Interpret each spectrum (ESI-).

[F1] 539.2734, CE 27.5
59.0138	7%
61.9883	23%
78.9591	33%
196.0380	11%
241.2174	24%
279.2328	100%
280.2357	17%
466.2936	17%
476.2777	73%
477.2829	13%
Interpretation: Not annotated.

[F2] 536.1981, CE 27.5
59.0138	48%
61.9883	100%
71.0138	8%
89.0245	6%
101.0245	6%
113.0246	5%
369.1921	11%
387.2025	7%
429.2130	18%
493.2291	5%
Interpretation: Formula only (level 4): ion C22H34NO14-; adduct uncertain.
Assigned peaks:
59.0138: C2H3O2-
71.0138: C3H3O2-
89.0245: C3H5O3-
101.0245: C4H5O3-
113.0246: C5H5O3-
369.1921: C19H29O7-
387.2025: C19H31O8-
429.2130: C21H33O9-

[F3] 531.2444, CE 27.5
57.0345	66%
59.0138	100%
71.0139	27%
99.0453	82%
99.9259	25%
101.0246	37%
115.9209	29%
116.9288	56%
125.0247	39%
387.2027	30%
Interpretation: Composition C25H39O12-; not identified further. Class: Saccharolipids.
Assigned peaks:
57.0345: C3H5O-
59.0138: C2H3O2-
71.0139: C3H3O2-
99.0453: C5H7O2-
101.0246: C4H5O3-
125.0247: C6H5O3-
387.2027: C19H31O8-

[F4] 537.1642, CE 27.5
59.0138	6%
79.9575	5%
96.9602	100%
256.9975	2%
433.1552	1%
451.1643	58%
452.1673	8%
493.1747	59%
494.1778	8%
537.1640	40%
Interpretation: C22H33O13S-; most likely C22H34O13S as [M-H]-. No structure assigned.
Assigned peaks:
59.0138: C2H3O2-
96.9602: HO4S-
451.1643: C19H31O10S- (C3H2O3 lost)
493.1747: C21H33O11S- (CO2 lost)
537.1640: C22H33O13S- (precursor)

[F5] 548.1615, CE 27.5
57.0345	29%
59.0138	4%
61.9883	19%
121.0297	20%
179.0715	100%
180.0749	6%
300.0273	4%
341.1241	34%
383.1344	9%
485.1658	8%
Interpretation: The ion is best explained as C22H30NO15-.
Assigned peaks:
57.0345: C3H5O-
59.0138: C2H3O2-
121.0297: C7H5O2-
179.0715: C10H11O3-
341.1241: C16H21O8-
383.1344: C18H23O9-

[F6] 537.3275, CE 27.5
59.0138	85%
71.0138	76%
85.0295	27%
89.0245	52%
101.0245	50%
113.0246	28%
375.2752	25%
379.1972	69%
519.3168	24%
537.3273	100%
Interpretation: Composition C26H49O11-; not identified further.
Assigned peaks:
59.0138: C2H3O2-
71.0138: C3H3O2-
85.0295: C4H5O2-
89.0245: C3H5O3-
101.0245: C4H5O3-
113.0246: C5H5O3-
375.2752: C20H39O6-
379.1972: C17H31O9-
519.3168: C26H47O10- (H2O lost)
537.3273: C26H49O11- (precursor)

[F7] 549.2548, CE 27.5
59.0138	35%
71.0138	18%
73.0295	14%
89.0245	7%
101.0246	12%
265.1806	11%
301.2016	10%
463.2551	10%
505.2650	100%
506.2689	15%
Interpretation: Composition C25H41O13-; not identified further.
Assigned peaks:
59.0138: C2H3O2-
71.0138: C3H3O2-
73.0295: C3H5O2-
89.0245: C3H5O3-
101.0246: C4H5O3-
265.1806: C16H25O3-
301.2016: C16H29O5-
463.2551: C22H39O10- (C3H2O3 lost)
505.2650: C24H41O11- (CO2 lost)

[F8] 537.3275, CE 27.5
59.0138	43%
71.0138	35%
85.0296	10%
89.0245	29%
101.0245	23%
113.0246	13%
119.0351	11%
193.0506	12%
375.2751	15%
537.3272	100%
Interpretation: Composition C26H49O11-; not identified further.
Assigned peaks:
59.0138: C2H3O2-
71.0138: C3H3O2-
85.0296: C4H5O2-
89.0245: C3H5O3-
101.0245: C4H5O3-
113.0246: C5H5O3-
119.0351: C4H7O4-
193.0506: C10H9O4-
375.2751: C20H39O6-
537.3272: C26H49O11- (precursor)

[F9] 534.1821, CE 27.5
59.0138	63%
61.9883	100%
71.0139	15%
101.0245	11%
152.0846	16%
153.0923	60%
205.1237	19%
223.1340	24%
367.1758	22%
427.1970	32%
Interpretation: Formula only (level 4): ion C22H32NO14-; adduct uncertain.
Assigned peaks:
59.0138: C2H3O2-
71.0139: C3H3O2-
101.0245: C4H5O3-
152.0846: C9H12O2-•
153.0923: C9H13O2-
205.1237: C13H17O2-
223.1340: C13H19O3-
367.1758: C19H27O7-
427.1970: C21H31O9-

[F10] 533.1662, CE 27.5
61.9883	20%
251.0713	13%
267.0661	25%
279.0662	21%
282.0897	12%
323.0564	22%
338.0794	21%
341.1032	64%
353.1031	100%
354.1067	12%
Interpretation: Composition C26H29O12-; not identified further. Class: 2-arylbenzofuran flavonoids.
Assigned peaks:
251.0713: C16H11O3-
267.0661: C16H11O4-
279.0662: C17H11O4-
282.0897: C17H14O4-•
323.0564: C18H11O6-
338.0794: C19H14O6-•
341.1032: C19H17O6-
353.1031: C20H17O6-

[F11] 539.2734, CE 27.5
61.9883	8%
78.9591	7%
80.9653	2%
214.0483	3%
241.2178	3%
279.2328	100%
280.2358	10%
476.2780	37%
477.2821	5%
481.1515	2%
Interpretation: Unknown.

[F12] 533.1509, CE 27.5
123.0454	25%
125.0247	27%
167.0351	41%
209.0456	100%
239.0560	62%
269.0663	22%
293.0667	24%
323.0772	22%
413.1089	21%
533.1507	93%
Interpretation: C22H29O15-; most likely C22H30O15 as [M-H]-. No structure assigned. Class: Organooxygen compounds.
Assigned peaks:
123.0454: C7H7O2-
125.0247: C6H5O3-
167.0351: C8H7O4-
209.0456: C10H9O5-
239.0560: C11H11O6-
269.0663: C12H13O7-
293.0667: C14H13O7-
323.0772: C15H15O8-
413.1089: C18H21O11-
533.1507: C22H29O15- (precursor)

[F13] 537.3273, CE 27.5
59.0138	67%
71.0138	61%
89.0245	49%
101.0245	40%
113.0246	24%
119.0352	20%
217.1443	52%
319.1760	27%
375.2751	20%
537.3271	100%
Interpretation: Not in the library, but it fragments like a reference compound (CCCCCCCCCCCCOC1OC(CO)C(OC2OC(CO)C(O)C(O)C2O)C(O)C1O) offset by +28.0313 = +C2H4. That gives C26H50O11 ([M-H]-). The link is tentative.
Assigned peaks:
59.0138: C2H3O2-
71.0138: C3H3O2-
89.0245: C3H5O3-
101.0245: C4H5O3-
113.0246: C5H5O3-
119.0352: C4H7O4-
375.2751: C20H39O6-
537.3271: C26H49O11- (precursor)

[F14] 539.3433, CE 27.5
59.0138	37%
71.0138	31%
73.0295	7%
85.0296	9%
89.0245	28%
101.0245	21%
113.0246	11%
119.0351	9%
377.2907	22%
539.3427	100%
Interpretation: Composition C26H51O11-; not identified further. Class: Fatty Acyls.
Assigned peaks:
59.0138: C2H3O2-
71.0138: C3H3O2-
73.0295: C3H5O2-
85.0296: C4H5O2-
89.0245: C3H5O3-
101.0245: C4H5O3-
113.0246: C5H5O3-
119.0351: C4H7O4-
377.2907: C20H41O6-
539.3427: C26H51O11- (precursor)

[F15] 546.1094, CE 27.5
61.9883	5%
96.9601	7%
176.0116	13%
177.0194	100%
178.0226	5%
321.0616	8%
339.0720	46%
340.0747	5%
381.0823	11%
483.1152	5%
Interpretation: Ion C21H24NO16-; neutral C21H25NO16, RDBE 10; structure open.
Assigned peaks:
177.0194: C9H5O4-
321.0616: C15H13O8-
339.0720: C15H15O9-
381.0823: C17H17O10-

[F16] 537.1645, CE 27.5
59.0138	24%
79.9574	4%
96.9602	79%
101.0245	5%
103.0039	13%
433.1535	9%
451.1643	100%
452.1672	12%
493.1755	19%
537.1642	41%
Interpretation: C22H33O13S-; most likely C22H34O13S as [M-H]-. No structure assigned.
Assigned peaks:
59.0138: C2H3O2-
96.9602: HO4S-
101.0245: C4H5O3-
103.0039: C3H3O4-
433.1535: C19H29O9S-
451.1643: C19H31O10S- (C3H2O3 lost)
493.1755: C21H33O11S- (CO2 lost)
537.1642: C22H33O13S- (precursor)

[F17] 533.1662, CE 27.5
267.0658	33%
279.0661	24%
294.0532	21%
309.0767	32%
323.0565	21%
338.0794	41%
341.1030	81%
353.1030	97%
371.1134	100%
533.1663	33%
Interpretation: C26H29O12-; most likely C26H30O12 as [M-H]-. No structure assigned. Class: 2-arylbenzofuran flavonoids.
Ranked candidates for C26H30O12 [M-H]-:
0.12 COc1cc(C2Oc3c(OC)cc(C=CC(=O)OC4OC(CO)C(O)C(O)C4O)cc3C2CO)ccc1O (in silico)
0.05 Aegineoside, COc1cc(C2Oc3c(OC)cc(C=CC(=O)O)cc3C2CO)ccc1OC1OC(CO)C(O)C(O)C1O
0.83 not listed
Assigned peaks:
267.0658: C16H11O4-
279.0661: C17H11O4-
294.0532: C17H10O5-•
309.0767: C18H13O5-
323.0565: C18H11O6-
338.0794: C19H14O6-•
341.1030: C19H17O6-
353.1030: C20H17O6-
371.1134: C20H19O7-
533.1663: C26H29O12- (precursor)

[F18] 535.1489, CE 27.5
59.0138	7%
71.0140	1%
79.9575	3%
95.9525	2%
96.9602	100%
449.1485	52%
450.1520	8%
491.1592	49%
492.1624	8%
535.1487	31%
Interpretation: C22H31O13S-; most likely C22H32O13S as [M-H]-. No structure assigned.
Assigned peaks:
59.0138: C2H3O2-
96.9602: HO4S-
449.1485: C19H29O10S- (C3H2O3 lost)
491.1592: C21H31O11S- (CO2 lost)
535.1487: C22H31O13S- (precursor)

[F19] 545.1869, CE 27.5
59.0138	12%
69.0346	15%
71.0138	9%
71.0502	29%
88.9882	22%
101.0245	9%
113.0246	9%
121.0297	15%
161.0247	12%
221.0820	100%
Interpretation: Composition C24H33O14-; not identified further.
Assigned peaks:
59.0138: C2H3O2-
69.0346: C4H5O-
71.0138: C3H3O2-
71.0502: C4H7O-
88.9882: C2HO4-
101.0245: C4H5O3-
113.0246: C5H5O3-
121.0297: C7H5O2-
161.0247: C9H5O3-
221.0820: C12H13O4-

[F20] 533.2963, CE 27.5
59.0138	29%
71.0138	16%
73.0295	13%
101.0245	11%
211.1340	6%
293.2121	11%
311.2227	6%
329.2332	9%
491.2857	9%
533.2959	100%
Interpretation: Composition C26H45O11-; not identified further.
Assigned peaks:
59.0138: C2H3O2-
71.0138: C3H3O2-
73.0295: C3H5O2-
101.0245: C4H5O3-
211.1340: C12H19O3-
293.2121: C18H29O3-
311.2227: C18H31O4-
329.2332: C18H33O5-
491.2857: C24H43O10- (C2H2O lost)
533.2959: C26H45O11- (precursor)

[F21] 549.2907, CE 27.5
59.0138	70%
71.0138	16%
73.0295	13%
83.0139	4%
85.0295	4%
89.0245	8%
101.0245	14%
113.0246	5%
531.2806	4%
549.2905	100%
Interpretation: Composition C26H45O12-; not identified further.
Assigned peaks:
59.0138: C2H3O2-
71.0138: C3H3O2-
73.0295: C3H5O2-
83.0139: C4H3O2-
85.0295: C4H5O2-
89.0245: C3H5O3-
101.0245: C4H5O3-
113.0246: C5H5O3-
531.2806: C26H43O11- (H2O lost)
549.2905: C26H45O12- (precursor)

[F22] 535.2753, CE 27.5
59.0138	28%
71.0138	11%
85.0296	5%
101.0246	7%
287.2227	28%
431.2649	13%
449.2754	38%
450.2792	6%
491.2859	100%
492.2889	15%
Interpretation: C25H43O12-; most likely C25H44O12 as [M-H]-. No structure assigned. Class: Fatty Acyls.
Assigned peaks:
59.0138: C2H3O2-
71.0138: C3H3O2-
85.0296: C4H5O2-
101.0246: C4H5O3-
287.2227: C16H31O4-
431.2649: C22H39O8-
449.2754: C22H41O9- (C3H2O3 lost)
491.2859: C24H43O10- (CO2 lost)

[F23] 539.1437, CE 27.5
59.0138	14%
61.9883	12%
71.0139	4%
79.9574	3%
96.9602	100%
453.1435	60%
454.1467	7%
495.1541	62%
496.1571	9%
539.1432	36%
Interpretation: Composition C21H31O14S-; not identified further.
Assigned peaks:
59.0138: C2H3O2-
96.9602: HO4S-
453.1435: C18H29O11S- (C3H2O3 lost)
495.1541: C20H31O12S- (CO2 lost)
539.1432: C21H31O14S- (precursor)

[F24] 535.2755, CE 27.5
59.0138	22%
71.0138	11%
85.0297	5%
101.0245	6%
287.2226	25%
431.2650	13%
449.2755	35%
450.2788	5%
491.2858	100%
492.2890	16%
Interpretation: C25H43O12-; most likely C25H44O12 as [M-H]-. No structure assigned. Class: Fatty Acyls.
Assigned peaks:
59.0138: C2H3O2-
71.0138: C3H3O2-
85.0297: C4H5O2-
101.0245: C4H5O3-
287.2226: C16H31O4-
431.2650: C22H39O8-
449.2755: C22H41O9- (C3H2O3 lost)
491.2858: C24H43O10- (CO2 lost)

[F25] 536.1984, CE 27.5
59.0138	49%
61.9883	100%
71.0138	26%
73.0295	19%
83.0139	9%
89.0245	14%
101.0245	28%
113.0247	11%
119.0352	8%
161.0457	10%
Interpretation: Precursor ion composition C22H34NO14-; no structure assigned.
Assigned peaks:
59.0138: C2H3O2-
71.0138: C3H3O2-
73.0295: C3H5O2-
83.0139: C4H3O2-
89.0245: C3H5O3-
101.0245: C4H5O3-
113.0247: C5H5O3-
119.0352: C4H7O4-
161.0457: C6H9O5-

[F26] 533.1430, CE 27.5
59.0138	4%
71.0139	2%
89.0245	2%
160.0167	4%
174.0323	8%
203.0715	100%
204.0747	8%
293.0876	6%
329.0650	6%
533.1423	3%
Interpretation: Unassigned.

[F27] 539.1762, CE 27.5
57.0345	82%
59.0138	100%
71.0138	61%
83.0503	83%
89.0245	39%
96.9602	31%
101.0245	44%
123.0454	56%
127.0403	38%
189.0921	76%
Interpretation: C25H31O13-; most likely C25H32O13 as [M-H]-. No structure assigned.
Assigned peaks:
57.0345: C3H5O-
59.0138: C2H3O2-
71.0138: C3H3O2-
83.0503: C5H7O-
89.0245: C3H5O3-
101.0245: C4H5O3-
123.0454: C7H7O2-
127.0403: C6H7O3-
189.0921: C12H13O2-

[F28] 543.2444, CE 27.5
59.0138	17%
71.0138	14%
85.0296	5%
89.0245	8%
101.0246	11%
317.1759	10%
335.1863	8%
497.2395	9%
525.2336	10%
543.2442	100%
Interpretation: Composition C26H39O12-; not identified further.
Assigned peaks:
59.0138: C2H3O2-
71.0138: C3H3O2-
85.0296: C4H5O2-
89.0245: C3H5O3-
101.0246: C4H5O3-
317.1759: C19H25O4-
335.1863: C19H27O5-
497.2395: C25H37O10- (CH2O2 lost)
525.2336: C26H37O11- (H2O lost)
543.2442: C26H39O12- (precursor)

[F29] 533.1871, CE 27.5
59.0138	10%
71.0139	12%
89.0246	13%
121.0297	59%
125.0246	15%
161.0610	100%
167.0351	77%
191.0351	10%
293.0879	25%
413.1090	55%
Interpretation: Tentative composition C23H33O14-.
Assigned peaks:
59.0138: C2H3O2-
71.0139: C3H3O2-
89.0246: C3H5O3-
121.0297: C7H5O2-
125.0246: C6H5O3-
161.0610: C10H9O2-
167.0351: C8H7O4-
191.0351: C10H7O4-
293.0879: C11H17O9-
413.1090: C18H21O11-

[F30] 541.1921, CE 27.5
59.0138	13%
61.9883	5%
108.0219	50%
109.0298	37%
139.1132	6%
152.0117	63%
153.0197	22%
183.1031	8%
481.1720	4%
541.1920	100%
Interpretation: C25H33O13-; most likely C25H34O13 as [M-H]-. No structure assigned.
Assigned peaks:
59.0138: C2H3O2-
108.0219: C6H4O2-•
109.0298: C6H5O2-
139.1132: C9H15O-
152.0117: C7H4O4-•
153.0197: C7H5O4-
183.1031: C10H15O3-
481.1720: C23H29O11- (C2H4O2 lost)
541.1920: C25H33O13- (precursor)

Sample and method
Study organism: Coriandrum sativum
Mass spectrometer: Q Exactive
Study: Reference metabolome of Coriandrum sativum, several tissues, redundant spectra removed
